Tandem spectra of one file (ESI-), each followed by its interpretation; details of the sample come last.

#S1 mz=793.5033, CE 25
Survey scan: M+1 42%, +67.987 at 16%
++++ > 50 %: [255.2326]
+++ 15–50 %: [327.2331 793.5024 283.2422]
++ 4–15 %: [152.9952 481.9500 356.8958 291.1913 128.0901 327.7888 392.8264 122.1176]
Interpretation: Fragments are those of a phosphatidylglycerol (or its isomer BMP). Mass fits PG 16:0_22:6, C44H75O10P, as [M-H]-. Chain lengths come from the fragments; sn-positions and double-bond positions are open. RT 6.5 min.
Peak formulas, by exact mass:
- 152.9952: C3H6O5P-
- 255.2326: C16H31O2-
- 283.2422: C21H31-
- 327.2331: C22H31O2-
- 793.5024: C44H74O10P- (precursor)

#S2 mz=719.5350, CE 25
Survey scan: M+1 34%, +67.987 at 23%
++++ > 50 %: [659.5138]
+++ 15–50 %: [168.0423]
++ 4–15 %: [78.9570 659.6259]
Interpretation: sphingomyelin; SM 32:1;O2; C37H75N2O6P; [M+HCOO]-. Sum composition; the individual chains are not resolved. RT 6.9 min.
Peak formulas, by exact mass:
- 168.0423: C4H11NO4P-
- 659.5138: C36H72N2O6P- (loss of C2H4O2)

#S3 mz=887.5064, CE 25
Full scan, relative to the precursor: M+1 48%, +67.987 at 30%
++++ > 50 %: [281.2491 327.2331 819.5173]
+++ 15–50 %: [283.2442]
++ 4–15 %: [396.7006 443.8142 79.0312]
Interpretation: Unknown. RT 6.6 min.

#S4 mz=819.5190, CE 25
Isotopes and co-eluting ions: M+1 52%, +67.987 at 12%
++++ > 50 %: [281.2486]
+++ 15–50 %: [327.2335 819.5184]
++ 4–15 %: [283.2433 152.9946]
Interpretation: Lipid: PG 18:1_22:6 (C46H77O10P, [M-H]-). RT 6.6 min.
Peak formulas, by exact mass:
- 281.2486: C18H33O2-
- 283.2433: C21H31-
- 327.2335: C22H31O2-
- 819.5184: C46H76O10P- (precursor)

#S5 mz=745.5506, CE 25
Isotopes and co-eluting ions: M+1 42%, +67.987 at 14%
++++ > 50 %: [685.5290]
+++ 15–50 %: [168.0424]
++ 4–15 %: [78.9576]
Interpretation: Level 3: SM 34:2;O2 | C39H77N2O6P | [M+HCOO]-. Sum composition; the individual chains are not resolved. RT 7.0 min.
Peak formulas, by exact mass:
- 168.0424: C4H11NO4P-
- 685.5290: C38H74N2O6P- (loss of C2H4O2)

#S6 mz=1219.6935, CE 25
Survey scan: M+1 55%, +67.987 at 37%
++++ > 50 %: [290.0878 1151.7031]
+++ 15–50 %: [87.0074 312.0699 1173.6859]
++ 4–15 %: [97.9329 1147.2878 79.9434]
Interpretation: The ion is C58H104N2NaO23-. This ion alone may not settle the call. (p = 0.92). RT 6.7 min.
Peak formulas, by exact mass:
- 290.0878: C11H16NO8-
- 312.0699: C11H15NNaO8-
- 1173.6859: C57H102N2NaO21- (loss of CH2O2)

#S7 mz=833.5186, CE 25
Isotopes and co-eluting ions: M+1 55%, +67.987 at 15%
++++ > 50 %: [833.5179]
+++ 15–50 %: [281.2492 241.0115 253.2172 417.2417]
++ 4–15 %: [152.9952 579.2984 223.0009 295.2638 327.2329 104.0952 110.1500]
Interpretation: Lipid: PI 16:1_18:1 (C43H79O13P, [M-H]-). Chain lengths come from the fragments; sn-positions and double-bond positions are open. RT 7.1 min.
Peak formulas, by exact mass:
- 152.9952: C3H6O5P-
- 223.0009: C6H8O7P-
- 241.0115: C6H10O8P-
- 253.2172: C16H29O2-
- 281.2492: C18H33O2-
- 295.2638: C19H35O2-
- 327.2329: C22H31O2-
- 417.2417: C21H38O6P-
- 833.5179: C43H78O13P- (precursor)

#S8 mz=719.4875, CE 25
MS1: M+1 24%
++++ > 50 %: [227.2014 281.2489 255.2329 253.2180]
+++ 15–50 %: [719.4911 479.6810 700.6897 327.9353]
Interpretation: Ion C38H72O10P-, likely [M-H]- of C38H73O10P; structure open. Likely class: Glycerophospholipids. (p = 0.97). RT 6.7 min.
Peak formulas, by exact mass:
- 227.2014: C14H27O2-
- 253.2180: C16H29O2-
- 255.2329: C16H31O2-
- 281.2489: C18H33O2-
- 719.4911: C38H72O10P- (precursor)

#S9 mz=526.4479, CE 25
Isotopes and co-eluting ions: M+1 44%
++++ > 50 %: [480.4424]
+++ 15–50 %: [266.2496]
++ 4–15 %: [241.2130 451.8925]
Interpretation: The ion is C31H60NO5-. Likely class: Sphingolipids. (p = 0.99). RT 7.1 min.
Peak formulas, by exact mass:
- 266.2496: C17H32NO-
- 480.4424: C30H58NO3- (loss of CH2O2)

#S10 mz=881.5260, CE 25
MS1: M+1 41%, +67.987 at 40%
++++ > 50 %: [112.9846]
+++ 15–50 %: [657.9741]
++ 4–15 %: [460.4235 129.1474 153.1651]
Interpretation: Unassigned. RT 7.0 min.

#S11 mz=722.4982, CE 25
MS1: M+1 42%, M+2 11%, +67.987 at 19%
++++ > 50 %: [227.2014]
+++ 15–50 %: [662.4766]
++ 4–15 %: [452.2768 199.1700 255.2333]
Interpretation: Level 3: PC 14:0_14:0 | C36H72NO8P | [M+HCOO]-. Branching and the place of the chain on the backbone are not determined. RT 7.0 min.
Peak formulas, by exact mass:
- 199.1700: C12H23O2-
- 227.2014: C14H27O2-
- 255.2333: C16H31O2-
- 452.2768: C21H43NO7P-
- 662.4766: C35H69NO8P- (loss of C2H4O2)

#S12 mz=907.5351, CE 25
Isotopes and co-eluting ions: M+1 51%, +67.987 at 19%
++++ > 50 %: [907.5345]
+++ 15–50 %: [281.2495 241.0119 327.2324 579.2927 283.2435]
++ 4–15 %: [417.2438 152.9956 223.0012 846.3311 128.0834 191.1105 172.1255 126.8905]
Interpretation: phosphatidylinositol; PI 18:1_22:6; C49H81O13P; [M-H]-. RT 6.9 min.
Peak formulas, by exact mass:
- 152.9956: C3H6O5P-
- 172.1255: C13H16-•
- 223.0012: C6H8O7P-
- 241.0119: C6H10O8P-
- 281.2495: C18H33O2-
- 283.2435: C21H31-
- 327.2324: C22H31O2-
- 417.2438: C28H33O3-
- 579.2927: C27H48O11P-
- 907.5345: C49H80O13P- (precursor)

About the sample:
Source: Homo sapiens
Acquired on: Thermo Q Exactive Orbitrap
Run details: blank or medium control
Study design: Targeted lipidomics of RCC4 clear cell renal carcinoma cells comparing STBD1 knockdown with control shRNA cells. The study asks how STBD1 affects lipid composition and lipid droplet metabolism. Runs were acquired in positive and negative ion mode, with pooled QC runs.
Genotype: control shRNA (shNC)
Material: renal cancer cells
Strain: RCC4
Method: negative ion mode
Extract: methanol-chloroform lipid extraction
Medium: DMEM with 10% fetal bovine serum
Study: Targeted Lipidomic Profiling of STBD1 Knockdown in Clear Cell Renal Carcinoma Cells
